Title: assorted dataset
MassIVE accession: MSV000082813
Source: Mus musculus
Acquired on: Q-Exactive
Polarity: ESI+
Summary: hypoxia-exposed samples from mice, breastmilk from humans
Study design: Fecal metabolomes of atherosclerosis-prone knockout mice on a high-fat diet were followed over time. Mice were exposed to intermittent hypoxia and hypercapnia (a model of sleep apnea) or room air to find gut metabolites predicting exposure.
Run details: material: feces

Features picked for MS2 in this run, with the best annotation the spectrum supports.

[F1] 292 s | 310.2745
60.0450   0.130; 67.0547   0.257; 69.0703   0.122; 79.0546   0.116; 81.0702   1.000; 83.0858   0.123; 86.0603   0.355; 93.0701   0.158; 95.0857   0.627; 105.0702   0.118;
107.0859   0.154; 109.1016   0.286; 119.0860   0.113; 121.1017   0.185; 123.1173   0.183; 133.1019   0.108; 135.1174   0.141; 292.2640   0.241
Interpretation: Composition C19H36NO2+; not identified further. Confidence 1.00.
Peak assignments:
  m/z 60.0450 C2H6NO+
  m/z 67.0547 C5H7+
  m/z 69.0703 C5H9+
  m/z 79.0546 C6H7+
  m/z 81.0702 C6H9+
  m/z 83.0858 C6H11+
  m/z 86.0603 C4H8NO+
  m/z 93.0701 C7H9+
  m/z 95.0857 C7H11+
  m/z 105.0702 C8H9+
  m/z 107.0859 C8H11+
  m/z 109.1016 C8H13+
  m/z 119.0860 C9H11+
  m/z 121.1017 C9H13+
  m/z 123.1173 C9H15+
  m/z 133.1019 C10H13+
  m/z 135.1174 C10H15+
  m/z 292.2640 C19H34NO+ loss of H2O

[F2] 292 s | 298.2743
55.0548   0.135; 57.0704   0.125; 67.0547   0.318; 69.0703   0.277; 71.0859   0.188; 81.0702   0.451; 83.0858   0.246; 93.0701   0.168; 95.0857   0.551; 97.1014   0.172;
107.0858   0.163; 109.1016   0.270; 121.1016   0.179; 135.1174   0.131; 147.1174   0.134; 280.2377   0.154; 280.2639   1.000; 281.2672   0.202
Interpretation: Level 3: related to SPB 17:1;O2, with +C (+12.0000 Da). 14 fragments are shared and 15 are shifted. Likely C18H35NO2, observed as [M+H]+. The link is tentative.
Peak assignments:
  m/z 55.0548 C4H7+
  m/z 57.0704 C4H9+
  m/z 67.0547 C5H7+
  m/z 69.0703 C5H9+
  m/z 71.0859 C5H11+
  m/z 81.0702 C6H9+
  m/z 83.0858 C6H11+
  m/z 93.0701 C7H9+
  m/z 95.0857 C7H11+
  m/z 97.1014 C7H13+
  m/z 107.0858 C8H11+
  m/z 109.1016 C8H13+
  m/z 121.1016 C9H13+
  m/z 135.1174 C10H15+
  m/z 147.1174 C11H15+
  m/z 280.2639 C18H34NO+ loss of H2O

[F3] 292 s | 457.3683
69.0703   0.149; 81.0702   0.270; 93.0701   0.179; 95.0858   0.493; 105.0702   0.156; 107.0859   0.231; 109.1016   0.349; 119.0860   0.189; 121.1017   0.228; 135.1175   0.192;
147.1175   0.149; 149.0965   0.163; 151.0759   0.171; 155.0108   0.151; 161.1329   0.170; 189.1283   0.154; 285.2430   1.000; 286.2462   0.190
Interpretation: Composition C30H49O3+; not identified further. Likely class: Prenol lipids. Confidence 1.00.
Peak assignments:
  m/z 69.0703 C5H9+
  m/z 81.0702 C6H9+
  m/z 93.0701 C7H9+
  m/z 95.0858 C7H11+
  m/z 105.0702 C8H9+
  m/z 107.0859 C8H11+
  m/z 109.1016 C8H13+
  m/z 119.0860 C9H11+
  m/z 121.1017 C9H13+
  m/z 135.1175 C10H15+
  m/z 147.1175 C11H15+
  m/z 149.0965 C10H13O+
  m/z 151.0759 C9H11O2+
  m/z 161.1329 C12H17+
  m/z 189.1283 C13H17O+
  m/z 285.2430 C17H33O3+
Chance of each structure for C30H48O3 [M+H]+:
  Katonic acid, CC1(C(=O)O)CCC2(C)CCC3(C)C(=CCC4C5(C)CCC(O)C(C)(C)C5CCC43C)C2C1 (0.06)
  Betulinic Acid, C=C(C)C1CCC2(C(=O)O)CCC3(C)C(CCC4C5(C)CCC(O)C(C)(C)C5CCC43C)C12 (0.03)
  Oleanolic acid, CC1(C)CCC2(C(=O)O)CCC3(C)C(=CCC4C5(C)CCC(O)C(C)(C)C5CCC43C)C2C1 (0.03)
  CC1CCC2(C=O)CCC3(C)C(=CCC4C5(C)CC(O)C(O)C(C)(C)C5CCC43C)C2C1C (0.03)
  something else (0.85)

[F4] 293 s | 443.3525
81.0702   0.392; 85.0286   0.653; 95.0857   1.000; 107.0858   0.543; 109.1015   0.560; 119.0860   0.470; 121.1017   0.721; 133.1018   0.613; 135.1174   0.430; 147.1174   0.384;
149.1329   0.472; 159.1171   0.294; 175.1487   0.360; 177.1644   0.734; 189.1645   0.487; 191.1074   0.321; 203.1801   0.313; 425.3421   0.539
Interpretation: Composition C29H47O3+; not identified further. Confidence 1.00.
Peak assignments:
  m/z 81.0702 C6H9+
  m/z 85.0286 C4H5O2+
  m/z 95.0857 C7H11+
  m/z 107.0858 C8H11+
  m/z 109.1015 C8H13+
  m/z 119.0860 C9H11+
  m/z 121.1017 C9H13+
  m/z 133.1018 C10H13+
  m/z 135.1174 C10H15+
  m/z 147.1174 C11H15+
  m/z 149.1329 C11H17+
  m/z 159.1171 C12H15+
  m/z 175.1487 C13H19+
  m/z 177.1644 C13H21+
  m/z 189.1645 C14H21+
  m/z 191.1074 C12H15O2+
  m/z 203.1801 C15H23+
  m/z 425.3421 C29H45O2+ loss of H2O

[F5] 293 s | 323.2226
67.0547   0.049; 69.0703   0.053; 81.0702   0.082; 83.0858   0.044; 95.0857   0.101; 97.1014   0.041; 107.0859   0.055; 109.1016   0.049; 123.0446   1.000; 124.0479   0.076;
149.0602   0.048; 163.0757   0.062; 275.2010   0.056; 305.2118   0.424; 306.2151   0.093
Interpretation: Composition C19H31O4+; not identified further. Confidence 1.00.
Peak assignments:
  m/z 67.0547 C5H7+
  m/z 69.0703 C5H9+
  m/z 81.0702 C6H9+
  m/z 83.0858 C6H11+
  m/z 95.0857 C7H11+
  m/z 97.1014 C7H13+
  m/z 107.0859 C8H11+
  m/z 109.1016 C8H13+
  m/z 123.0446 C7H7O2+
  m/z 149.0602 C9H9O2+
  m/z 163.0757 C10H11O2+
  m/z 275.2010 C18H27O2+ loss of CH4O2
  m/z 305.2118 C19H29O3+ loss of H2O

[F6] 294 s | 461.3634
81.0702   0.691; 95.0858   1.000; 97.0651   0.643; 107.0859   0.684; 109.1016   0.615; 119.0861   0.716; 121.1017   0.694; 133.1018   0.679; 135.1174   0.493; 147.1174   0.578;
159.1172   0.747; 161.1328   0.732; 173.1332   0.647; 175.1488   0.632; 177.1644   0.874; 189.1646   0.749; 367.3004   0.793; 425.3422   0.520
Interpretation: Level 3: related to the [M+H-H2O]+ ion of Panaxatriol, CC1(C)CCCC(C)(C2CCC3(C)C2C(O)CC2C4(C)CCC(O)C(C)(C)C4C(O)CC23C)O1, with +O -CH2 (+1.9793 Da). (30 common, 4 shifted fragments) That gives C29H49O4+. The formula is firmer than the structure.
Peak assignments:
  m/z 81.0702 C6H9+
  m/z 95.0858 C7H11+
  m/z 97.0651 C6H9O+
  m/z 107.0859 C8H11+
  m/z 109.1016 C8H13+
  m/z 119.0861 C9H11+
  m/z 121.1017 C9H13+
  m/z 133.1018 C10H13+
  m/z 135.1174 C10H15+
  m/z 147.1174 C11H15+
  m/z 159.1172 C12H15+
  m/z 161.1328 C12H17+
  m/z 173.1332 C13H17+
  m/z 175.1488 C13H19+
  m/z 177.1644 C13H21+
  m/z 189.1646 C14H21+
  m/z 425.3422 C29H45O2+ loss of 2 H2O

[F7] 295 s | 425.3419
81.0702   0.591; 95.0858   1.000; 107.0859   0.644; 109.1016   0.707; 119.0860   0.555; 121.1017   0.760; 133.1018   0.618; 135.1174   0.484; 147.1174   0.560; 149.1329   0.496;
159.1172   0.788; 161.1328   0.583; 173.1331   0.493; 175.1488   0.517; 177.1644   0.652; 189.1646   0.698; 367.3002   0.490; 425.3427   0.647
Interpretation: Composition C29H45O2+; not identified further. Confidence 1.00.
Peak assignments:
  m/z 81.0702 C6H9+
  m/z 95.0858 C7H11+
  m/z 107.0859 C8H11+
  m/z 109.1016 C8H13+
  m/z 119.0860 C9H11+
  m/z 121.1017 C9H13+
  m/z 133.1018 C10H13+
  m/z 135.1174 C10H15+
  m/z 147.1174 C11H15+
  m/z 149.1329 C11H17+
  m/z 159.1172 C12H15+
  m/z 161.1328 C12H17+
  m/z 173.1331 C13H17+
  m/z 175.1488 C13H19+
  m/z 177.1644 C13H21+
  m/z 189.1646 C14H21+
  m/z 367.3002 C26H39O+ loss of C3H6O
  m/z 425.3427 C29H45O2+ (precursor)

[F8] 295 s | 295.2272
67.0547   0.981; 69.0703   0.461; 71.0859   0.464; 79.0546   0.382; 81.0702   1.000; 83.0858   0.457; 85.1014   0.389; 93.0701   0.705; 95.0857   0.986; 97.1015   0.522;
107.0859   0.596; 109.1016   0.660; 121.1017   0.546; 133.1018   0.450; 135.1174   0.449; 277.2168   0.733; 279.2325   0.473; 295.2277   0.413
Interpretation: Composition C18H31O3+; not identified further. Confidence 1.00.
Peak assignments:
  m/z 67.0547 C5H7+
  m/z 69.0703 C5H9+
  m/z 71.0859 C5H11+
  m/z 79.0546 C6H7+
  m/z 81.0702 C6H9+
  m/z 83.0858 C6H11+
  m/z 85.1014 C6H13+
  m/z 93.0701 C7H9+
  m/z 95.0857 C7H11+
  m/z 97.1015 C7H13+
  m/z 107.0859 C8H11+
  m/z 109.1016 C8H13+
  m/z 121.1017 C9H13+
  m/z 133.1018 C10H13+
  m/z 135.1174 C10H15+
  m/z 277.2168 C18H29O2+ loss of H2O
  m/z 295.2277 C18H31O3+ (precursor)

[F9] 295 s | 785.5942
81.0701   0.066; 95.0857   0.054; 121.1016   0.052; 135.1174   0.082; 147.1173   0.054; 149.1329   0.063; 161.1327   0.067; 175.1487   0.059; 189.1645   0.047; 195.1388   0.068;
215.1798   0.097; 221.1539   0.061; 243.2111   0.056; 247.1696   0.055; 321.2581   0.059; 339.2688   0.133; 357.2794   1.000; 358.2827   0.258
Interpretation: Composition C48H81O8+; not identified further. Likely class: Steroids and steroid derivatives. Confidence 1.00.
Peak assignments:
  m/z 81.0701 C6H9+
  m/z 95.0857 C7H11+
  m/z 121.1016 C9H13+
  m/z 135.1174 C10H15+
  m/z 147.1173 C11H15+
  m/z 149.1329 C11H17+
  m/z 161.1327 C12H17+
  m/z 175.1487 C13H19+
  m/z 189.1645 C14H21+
  m/z 195.1388 C12H19O2+
  m/z 215.1798 C16H23+
  m/z 221.1539 C14H21O2+
  m/z 243.2111 C18H27+
  m/z 247.1696 C16H23O2+
  m/z 321.2581 C24H33+
  m/z 339.2688 C24H35O+
  m/z 357.2794 C24H37O2+
Chance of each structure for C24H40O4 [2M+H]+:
  Deoxycholic acid, CC(CCC(=O)O)C1CCC2C3CCC4CC(O)CCC4(C)C3CC(O)C12C (0.30)
  ChenoDeoxyCholic acid, CC(CCC(=O)O)C1CCC2C3C(O)CC4CC(O)CCC4(C)C3CCC12C (0.13)
  Hyodeoxycholic acid, CC(CCC(=O)O)C1CCC2C3CC(O)C4CC(O)CCC4(C)C3CCC12C (0.05)
  CC(CCC(=O)O)C1CCC2C3CCC4CC(O)CCC4(C)C3C(O)CC12C (0.04)
  1beta,3alpha-Dihydroxy-5beta-cholan-24-oic Acid, CC(CCC(=O)O)C1CCC2C3CCC4CC(O)CC(O)C4(C)C3CCC12C (0.03)
  something else (0.45)

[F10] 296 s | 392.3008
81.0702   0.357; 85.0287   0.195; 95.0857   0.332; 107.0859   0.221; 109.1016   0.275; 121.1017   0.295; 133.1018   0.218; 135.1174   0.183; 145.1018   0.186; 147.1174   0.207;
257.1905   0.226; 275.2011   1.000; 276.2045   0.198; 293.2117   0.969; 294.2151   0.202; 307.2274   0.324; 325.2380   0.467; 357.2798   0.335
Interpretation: Ion C20H42NO6+, likely [M+NH4]+ of C20H38O6; structure open. Likely class: Fatty Acyls. Confidence 0.98.
Peak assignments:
  m/z 81.0702 C6H9+
  m/z 85.0287 C4H5O2+
  m/z 95.0857 C7H11+
  m/z 107.0859 C8H11+
  m/z 109.1016 C8H13+
  m/z 121.1017 C9H13+
  m/z 133.1018 C10H13+
  m/z 135.1174 C10H15+
  m/z 145.1018 C11H13+
  m/z 147.1174 C11H15+
  m/z 275.2011 C18H27O2+
  m/z 293.2117 C18H29O3+ loss of C2H13NO3
  m/z 307.2274 C19H31O3+ loss of CH11NO3
  m/z 325.2380 C19H33O4+ loss of CH9NO2
Chance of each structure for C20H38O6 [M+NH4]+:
  Dimethyl (+/-)-phloionate, COC(=O)CCCCCCCC(O)C(O)CCCCCCCC(=O)OC (0.20)
  something else (0.80)

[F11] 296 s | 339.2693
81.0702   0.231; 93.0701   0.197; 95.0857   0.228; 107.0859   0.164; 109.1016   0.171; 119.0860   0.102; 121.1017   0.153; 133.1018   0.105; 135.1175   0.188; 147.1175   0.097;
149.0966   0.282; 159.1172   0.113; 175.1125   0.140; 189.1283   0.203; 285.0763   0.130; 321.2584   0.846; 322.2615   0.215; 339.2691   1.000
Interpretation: Best ion formula, uncertain: C24H35O+. Confidence 0.84.
Peak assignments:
  m/z 81.0702 C6H9+
  m/z 93.0701 C7H9+
  m/z 95.0857 C7H11+
  m/z 107.0859 C8H11+
  m/z 109.1016 C8H13+
  m/z 119.0860 C9H11+
  m/z 121.1017 C9H13+
  m/z 133.1018 C10H13+
  m/z 135.1175 C10H15+
  m/z 147.1175 C11H15+
  m/z 149.0966 C10H13O+
  m/z 159.1172 C12H15+
  m/z 175.1125 C12H15O+
  m/z 189.1283 C13H17O+
  m/z 321.2584 C24H33+ loss of H2O
  m/z 339.2691 C24H35O+ (precursor)

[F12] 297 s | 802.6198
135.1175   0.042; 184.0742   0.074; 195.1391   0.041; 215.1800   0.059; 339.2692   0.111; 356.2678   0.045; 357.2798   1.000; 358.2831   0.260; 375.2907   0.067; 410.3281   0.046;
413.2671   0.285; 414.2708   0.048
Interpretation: Composition C48H84NO8+; not identified further. Another ion of the same compound would help confirm this. Confidence 0.98.
Peak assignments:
  m/z 135.1175 C10H15+
  m/z 195.1391 C12H19O2+
  m/z 215.1800 C16H23+
  m/z 339.2692 C24H35O+
  m/z 357.2798 C24H37O2+
  m/z 375.2907 C24H39O3+
  m/z 410.3281 C24H44NO4+

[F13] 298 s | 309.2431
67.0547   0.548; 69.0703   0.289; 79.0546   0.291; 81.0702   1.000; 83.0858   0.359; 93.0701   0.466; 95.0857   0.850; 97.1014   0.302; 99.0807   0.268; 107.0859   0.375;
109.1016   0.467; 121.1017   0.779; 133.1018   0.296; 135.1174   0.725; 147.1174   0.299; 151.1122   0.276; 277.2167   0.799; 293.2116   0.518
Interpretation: Composition C19H33O3+; not identified further. Likely class: Fatty Acyls. Confidence 1.00.
Peak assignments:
  m/z 67.0547 C5H7+
  m/z 69.0703 C5H9+
  m/z 79.0546 C6H7+
  m/z 81.0702 C6H9+
  m/z 83.0858 C6H11+
  m/z 93.0701 C7H9+
  m/z 95.0857 C7H11+
  m/z 97.1014 C7H13+
  m/z 99.0807 C6H11O+
  m/z 107.0859 C8H11+
  m/z 109.1016 C8H13+
  m/z 121.1017 C9H13+
  m/z 133.1018 C10H13+
  m/z 135.1174 C10H15+
  m/z 147.1174 C11H15+
  m/z 151.1122 C10H15O+
  m/z 277.2167 C18H29O2+ loss of CH4O
  m/z 293.2116 C18H29O3+ loss of CH4

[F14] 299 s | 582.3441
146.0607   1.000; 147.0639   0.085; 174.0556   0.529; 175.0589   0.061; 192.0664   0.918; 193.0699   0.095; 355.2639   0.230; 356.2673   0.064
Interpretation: Ion C34H48NO7+, likely [M+H]+ of C34H47NO7; structure open. Likely class: Steroids and steroid derivatives. Confidence 0.97.
Peak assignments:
  m/z 146.0607 C9H8NO+
  m/z 174.0556 C10H8NO2+
  m/z 192.0664 C10H10NO3+
  m/z 355.2639 C24H35O2+
Chance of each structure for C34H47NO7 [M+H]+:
  CC(CCC(=O)O)C1CCC2C3C(O)CC4CC(OC(=O)CC5C(=O)Nc6ccccc65)CCC4(C)C3CC(O)C12C (in silico) (0.17)
  something else (0.83)

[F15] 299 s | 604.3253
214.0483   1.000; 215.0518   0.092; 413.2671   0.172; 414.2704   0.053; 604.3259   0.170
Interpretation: Ion C34H47NNaO7+, likely [M+Na]+ of C34H47NO7; structure open. Likely class: Steroids and steroid derivatives. Another ion of the same compound would help confirm this. Confidence 0.91.
Peak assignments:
  m/z 214.0483 C10H9NNaO3+
  m/z 413.2671 C24H38NaO4+
  m/z 604.3259 C34H47NNaO7+ (precursor)

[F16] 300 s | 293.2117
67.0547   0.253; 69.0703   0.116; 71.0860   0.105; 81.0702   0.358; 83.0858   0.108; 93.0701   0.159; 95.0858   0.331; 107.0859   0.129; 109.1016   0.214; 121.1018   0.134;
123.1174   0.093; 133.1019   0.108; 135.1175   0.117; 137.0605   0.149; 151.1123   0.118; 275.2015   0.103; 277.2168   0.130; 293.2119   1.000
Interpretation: Composition C18H29O3+; not identified further. Likely class: Fatty Acyls. Confidence 1.00.
Peak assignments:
  m/z 67.0547 C5H7+
  m/z 69.0703 C5H9+
  m/z 71.0860 C5H11+
  m/z 81.0702 C6H9+
  m/z 83.0858 C6H11+
  m/z 93.0701 C7H9+
  m/z 95.0858 C7H11+
  m/z 107.0859 C8H11+
  m/z 109.1016 C8H13+
  m/z 121.1018 C9H13+
  m/z 123.1174 C9H15+
  m/z 133.1019 C10H13+
  m/z 135.1175 C10H15+
  m/z 137.0605 C8H9O2+
  m/z 151.1123 C10H15O+
  m/z 275.2015 C18H27O2+ loss of H2O
  m/z 293.2119 C18H29O3+ (precursor)

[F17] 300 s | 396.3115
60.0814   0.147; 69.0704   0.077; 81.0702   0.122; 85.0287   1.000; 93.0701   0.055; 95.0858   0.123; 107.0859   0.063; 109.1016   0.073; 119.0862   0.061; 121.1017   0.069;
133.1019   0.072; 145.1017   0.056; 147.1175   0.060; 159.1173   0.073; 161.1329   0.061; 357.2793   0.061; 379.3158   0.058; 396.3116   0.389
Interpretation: Composition C23H42NO4+; not identified further. Likely class: Fatty Acyls. Confidence 1.00.
Peak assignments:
  m/z 60.0814 C3H10N+
  m/z 69.0704 C5H9+
  m/z 81.0702 C6H9+
  m/z 85.0287 C4H5O2+
  m/z 93.0701 C7H9+
  m/z 95.0858 C7H11+
  m/z 107.0859 C8H11+
  m/z 109.1016 C8H13+
  m/z 119.0862 C9H11+
  m/z 121.1017 C9H13+
  m/z 133.1019 C10H13+
  m/z 145.1017 C11H13+
  m/z 147.1175 C11H15+
  m/z 159.1173 C12H15+
  m/z 161.1329 C12H17+
  m/z 396.3116 C23H42NO4+ (precursor)

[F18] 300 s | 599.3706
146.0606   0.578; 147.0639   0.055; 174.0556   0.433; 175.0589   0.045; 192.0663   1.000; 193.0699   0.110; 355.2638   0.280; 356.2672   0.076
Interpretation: Ion C34H51N2O7+, likely [M+NH4]+ of C34H47NO7; structure open. Likely class: Steroids and steroid derivatives. Confidence 0.98.
Peak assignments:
  m/z 146.0606 C9H8NO+
  m/z 174.0556 C10H8NO2+
  m/z 192.0663 C10H10NO3+
  m/z 355.2638 C24H35O2+
Chance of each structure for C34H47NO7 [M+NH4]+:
  CC(CCC(=O)O)C1CCC2C3C(O)CC4CC(OC(=O)CC5C(=O)Nc6ccccc65)CCC4(C)C3CC(O)C12C (in silico) (0.15)
  something else (0.85)

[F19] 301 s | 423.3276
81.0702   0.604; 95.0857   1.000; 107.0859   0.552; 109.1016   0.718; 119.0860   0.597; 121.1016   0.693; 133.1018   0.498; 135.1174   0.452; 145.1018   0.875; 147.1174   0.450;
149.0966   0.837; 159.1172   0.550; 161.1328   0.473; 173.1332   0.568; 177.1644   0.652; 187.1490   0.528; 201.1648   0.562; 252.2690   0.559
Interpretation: Composition C29H43O2+; not identified further. Confidence 0.92.
Peak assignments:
  m/z 81.0702 C6H9+
  m/z 95.0857 C7H11+
  m/z 107.0859 C8H11+
  m/z 109.1016 C8H13+
  m/z 119.0860 C9H11+
  m/z 121.1016 C9H13+
  m/z 133.1018 C10H13+
  m/z 135.1174 C10H15+
  m/z 145.1018 C11H13+
  m/z 147.1174 C11H15+
  m/z 149.0966 C10H13O+
  m/z 159.1172 C12H15+
  m/z 161.1328 C12H17+
  m/z 173.1332 C13H17+
  m/z 177.1644 C13H21+
  m/z 187.1490 C14H19+
  m/z 201.1648 C15H21+

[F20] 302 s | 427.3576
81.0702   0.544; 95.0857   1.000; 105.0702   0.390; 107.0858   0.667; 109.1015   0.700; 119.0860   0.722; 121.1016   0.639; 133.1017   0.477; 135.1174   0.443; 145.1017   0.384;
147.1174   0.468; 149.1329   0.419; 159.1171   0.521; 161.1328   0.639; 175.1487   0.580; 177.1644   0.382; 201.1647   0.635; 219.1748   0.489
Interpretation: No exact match. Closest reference: 24(S)-hydroxycholesterol, CC(C)C(O)CCC(C)C1CCC2C3CC=C4CC(O)CCC4(C)C3CCC12C ([M+H-H2O]+ 385.3465), shifted by +42.0106 (+C2H2O). (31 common, 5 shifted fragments) Ion formula C29H47O2+. The link is tentative.
Peak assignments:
  m/z 81.0702 C6H9+
  m/z 95.0857 C7H11+
  m/z 105.0702 C8H9+
  m/z 107.0858 C8H11+
  m/z 109.1015 C8H13+
  m/z 119.0860 C9H11+
  m/z 121.1016 C9H13+
  m/z 133.1017 C10H13+
  m/z 135.1174 C10H15+
  m/z 145.1017 C11H13+
  m/z 147.1174 C11H15+
  m/z 149.1329 C11H17+
  m/z 159.1171 C12H15+
  m/z 161.1328 C12H17+
  m/z 175.1487 C13H19+
  m/z 177.1644 C13H21+
  m/z 201.1647 C15H21+
  m/z 219.1748 C15H23O+

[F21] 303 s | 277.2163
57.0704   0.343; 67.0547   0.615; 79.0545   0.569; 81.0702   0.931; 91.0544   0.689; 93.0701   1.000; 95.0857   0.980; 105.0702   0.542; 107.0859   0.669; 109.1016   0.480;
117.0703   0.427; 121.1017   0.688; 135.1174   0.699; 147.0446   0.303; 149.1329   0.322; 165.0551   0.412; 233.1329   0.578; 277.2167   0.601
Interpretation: Precursor ion composition C18H29O2+; no structure assigned.
Peak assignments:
  m/z 57.0704 C4H9+
  m/z 67.0547 C5H7+
  m/z 79.0545 C6H7+
  m/z 81.0702 C6H9+
  m/z 91.0544 C7H7+
  m/z 93.0701 C7H9+
  m/z 95.0857 C7H11+
  m/z 105.0702 C8H9+
  m/z 107.0859 C8H11+
  m/z 109.1016 C8H13+
  m/z 117.0703 C9H9+
  m/z 121.1017 C9H13+
  m/z 135.1174 C10H15+
  m/z 149.1329 C11H17+
  m/z 277.2167 C18H29O2+ (precursor)

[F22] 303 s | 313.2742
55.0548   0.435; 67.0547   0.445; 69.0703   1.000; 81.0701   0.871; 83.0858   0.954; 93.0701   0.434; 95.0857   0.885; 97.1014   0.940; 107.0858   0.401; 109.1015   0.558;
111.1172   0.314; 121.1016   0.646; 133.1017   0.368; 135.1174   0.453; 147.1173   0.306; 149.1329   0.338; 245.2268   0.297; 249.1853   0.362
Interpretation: Composition C19H37O3+; not identified further. Likely class: Fatty Acyls. Confidence 1.00.
Peak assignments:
  m/z 55.0548 C4H7+
  m/z 67.0547 C5H7+
  m/z 69.0703 C5H9+
  m/z 81.0701 C6H9+
  m/z 83.0858 C6H11+
  m/z 93.0701 C7H9+
  m/z 95.0857 C7H11+
  m/z 97.1014 C7H13+
  m/z 107.0858 C8H11+
  m/z 109.1015 C8H13+
  m/z 111.1172 C8H15+
  m/z 121.1016 C9H13+
  m/z 133.1017 C10H13+
  m/z 135.1174 C10H15+
  m/z 147.1173 C11H15+
  m/z 149.1329 C11H17+
  m/z 245.2268 C18H29+ loss of CH8O3

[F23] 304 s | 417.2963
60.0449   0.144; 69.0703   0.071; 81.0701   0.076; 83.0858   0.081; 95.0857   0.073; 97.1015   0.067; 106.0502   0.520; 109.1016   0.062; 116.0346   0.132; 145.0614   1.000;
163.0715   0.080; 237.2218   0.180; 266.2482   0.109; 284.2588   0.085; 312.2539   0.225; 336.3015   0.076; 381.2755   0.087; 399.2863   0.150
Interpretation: Ion C21H41N2O6+, likely [M+H]+ of C21H40N2O6; structure open. Likely class: Carboxylic acids and derivatives. Confidence 0.99.
Peak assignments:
  m/z 60.0449 C2H6NO+
  m/z 69.0703 C5H9+
  m/z 81.0701 C6H9+
  m/z 83.0858 C6H11+
  m/z 95.0857 C7H11+
  m/z 97.1015 C7H13+
  m/z 106.0502 C3H8NO3+
  m/z 109.1016 C8H13+
  m/z 116.0346 C4H6NO3+
  m/z 145.0614 C5H9N2O3+
  m/z 163.0715 C5H11N2O4+
  m/z 237.2218 C16H29O+
  m/z 266.2482 C17H32NO+
  m/z 284.2588 C17H34NO2+
  m/z 312.2539 C18H34NO3+
  m/z 381.2755 C21H37N2O4+ loss of 2 H2O
  m/z 399.2863 C21H39N2O5+ loss of H2O
Chance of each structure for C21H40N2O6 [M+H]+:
  CCCCCCCCCCCCCC(O)CC(=O)NCC(=O)NC(CO)C(=O)O (in silico) (0.15)
  CC(C)CCCCCCCCCCC(O)CC(=O)NCC(=O)NC(CO)C(=O)O (in silico) (0.06)
  something else (0.79)

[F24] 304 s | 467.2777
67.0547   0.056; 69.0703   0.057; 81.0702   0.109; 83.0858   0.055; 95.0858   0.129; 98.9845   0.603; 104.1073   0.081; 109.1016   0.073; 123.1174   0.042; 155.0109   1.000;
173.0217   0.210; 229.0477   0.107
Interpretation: Composition C22H44O8P+; not identified further. Likely class: Glycerophospholipids. Confidence 0.99.
Peak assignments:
  m/z 67.0547 C5H7+
  m/z 69.0703 C5H9+
  m/z 81.0702 C6H9+
  m/z 83.0858 C6H11+
  m/z 95.0858 C7H11+
  m/z 98.9845 H4O4P+
  m/z 109.1016 C8H13+
  m/z 123.1174 C9H15+
  m/z 155.0109 C3H8O5P+
  m/z 173.0217 C3H10O6P+
  m/z 229.0477 C6H14O7P+

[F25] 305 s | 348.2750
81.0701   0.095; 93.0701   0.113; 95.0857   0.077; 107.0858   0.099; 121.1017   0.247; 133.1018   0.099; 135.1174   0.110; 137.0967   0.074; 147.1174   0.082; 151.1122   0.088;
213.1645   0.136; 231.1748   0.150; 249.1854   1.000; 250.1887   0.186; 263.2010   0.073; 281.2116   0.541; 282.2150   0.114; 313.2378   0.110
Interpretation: Ion C18H38NO5+, likely [M+NH4]+ of C18H34O5; structure open. Likely class: Fatty Acyls. Confidence 0.96.
Peak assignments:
  m/z 81.0701 C6H9+
  m/z 93.0701 C7H9+
  m/z 95.0857 C7H11+
  m/z 107.0858 C8H11+
  m/z 121.1017 C9H13+
  m/z 133.1018 C10H13+
  m/z 135.1174 C10H15+
  m/z 137.0967 C9H13O+
  m/z 147.1174 C11H15+
  m/z 151.1122 C10H15O+
  m/z 231.1748 C16H23O+
  m/z 249.1854 C16H25O2+ loss of C2H13NO3
  m/z 263.2010 C17H27O2+ loss of CH11NO3
  m/z 281.2116 C17H29O3+ loss of CH9NO2
  m/z 313.2378 C18H33O4+ loss of H2O + NH3
Chance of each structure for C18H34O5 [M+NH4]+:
  COC(=O)CCCCCCCC(O)CCCCCCC(=O)OC (in silico) (0.11)
  COC(=O)CCCCCCCCC(O)CCCCCC(=O)OC (in silico) (0.03)
  something else (0.86)

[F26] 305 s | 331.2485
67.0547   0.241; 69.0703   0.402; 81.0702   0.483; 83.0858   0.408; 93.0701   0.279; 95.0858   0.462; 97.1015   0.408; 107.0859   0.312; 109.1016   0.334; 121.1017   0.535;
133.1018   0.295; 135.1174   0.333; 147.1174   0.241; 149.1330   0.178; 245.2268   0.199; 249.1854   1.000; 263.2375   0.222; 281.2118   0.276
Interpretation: Ion C18H35O5+, likely [M+H]+ of C18H34O5; structure open. Likely class: Fatty Acyls. Confidence 0.97.
Peak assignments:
  m/z 67.0547 C5H7+
  m/z 69.0703 C5H9+
  m/z 81.0702 C6H9+
  m/z 83.0858 C6H11+
  m/z 93.0701 C7H9+
  m/z 95.0858 C7H11+
  m/z 97.1015 C7H13+
  m/z 107.0859 C8H11+
  m/z 109.1016 C8H13+
  m/z 121.1017 C9H13+
  m/z 133.1018 C10H13+
  m/z 135.1174 C10H15+
  m/z 147.1174 C11H15+
  m/z 149.1330 C11H17+
  m/z 249.1854 C16H25O2+ loss of C2H10O3
  m/z 281.2118 C17H29O3+ loss of CH6O2
Chance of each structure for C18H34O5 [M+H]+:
  COC(=O)CCCCCCCC(O)CCCCCCC(=O)OC (in silico) (0.12)
  something else (0.88)

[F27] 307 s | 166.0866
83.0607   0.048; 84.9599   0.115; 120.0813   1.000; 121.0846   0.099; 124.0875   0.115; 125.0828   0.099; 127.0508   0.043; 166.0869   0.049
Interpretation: Composition C9H12NO2+; not identified further. Confidence 1.00.
Peak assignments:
  m/z 120.0813 C8H10N+ loss of CH2O2
  m/z 166.0869 C9H12NO2+ (precursor)
Chance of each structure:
  Cinnamic acid, O=C(O)C=Cc1ccccc1 as [M+NH4]+ (0.30)
  Phenylalanine, NC(Cc1ccccc1)C(=O)O as [M+H]+ (0.08)
  something else (0.62)

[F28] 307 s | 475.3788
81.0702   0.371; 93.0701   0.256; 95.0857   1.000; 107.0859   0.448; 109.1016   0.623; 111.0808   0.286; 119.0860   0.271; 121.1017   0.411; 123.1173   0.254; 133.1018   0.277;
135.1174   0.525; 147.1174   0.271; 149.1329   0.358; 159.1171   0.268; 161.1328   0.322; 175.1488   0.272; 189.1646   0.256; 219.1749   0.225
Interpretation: Composition C30H51O4+; not identified further. Likely class: Prenol lipids. Confidence 1.00.
Peak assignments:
  m/z 81.0702 C6H9+
  m/z 93.0701 C7H9+
  m/z 95.0857 C7H11+
  m/z 107.0859 C8H11+
  m/z 109.1016 C8H13+
  m/z 111.0808 C7H11O+
  m/z 119.0860 C9H11+
  m/z 121.1017 C9H13+
  m/z 123.1173 C9H15+
  m/z 133.1018 C10H13+
  m/z 135.1174 C10H15+
  m/z 147.1174 C11H15+
  m/z 149.1329 C11H17+
  m/z 159.1171 C12H15+
  m/z 161.1328 C12H17+
  m/z 175.1488 C13H19+
  m/z 189.1646 C14H21+
  m/z 219.1749 C15H23O+

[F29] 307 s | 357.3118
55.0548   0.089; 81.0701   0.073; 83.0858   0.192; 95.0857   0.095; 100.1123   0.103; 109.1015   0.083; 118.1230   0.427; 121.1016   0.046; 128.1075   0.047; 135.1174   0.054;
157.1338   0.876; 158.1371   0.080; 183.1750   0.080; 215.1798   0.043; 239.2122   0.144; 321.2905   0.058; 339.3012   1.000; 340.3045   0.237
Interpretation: Ion C20H41N2O3+, likely [M+H]+ of C20H40N2O3; structure open. Likely class: Carboxylic acids and derivatives. Confidence 0.99.
Peak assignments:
  m/z 55.0548 C4H7+
  m/z 81.0701 C6H9+
  m/z 83.0858 C6H11+
  m/z 95.0857 C7H11+
  m/z 100.1123 C6H14N+
  m/z 109.1015 C8H13+
  m/z 118.1230 C6H16NO+
  m/z 121.1016 C9H13+
  m/z 128.1075 C7H14NO+
  m/z 135.1174 C10H15+
  m/z 157.1338 C8H17N2O+
  m/z 183.1750 C12H23O+
  m/z 239.2122 C14H27N2O+
  m/z 321.2905 C20H37N2O+ loss of 2 H2O
  m/z 339.3012 C20H39N2O2+ loss of H2O
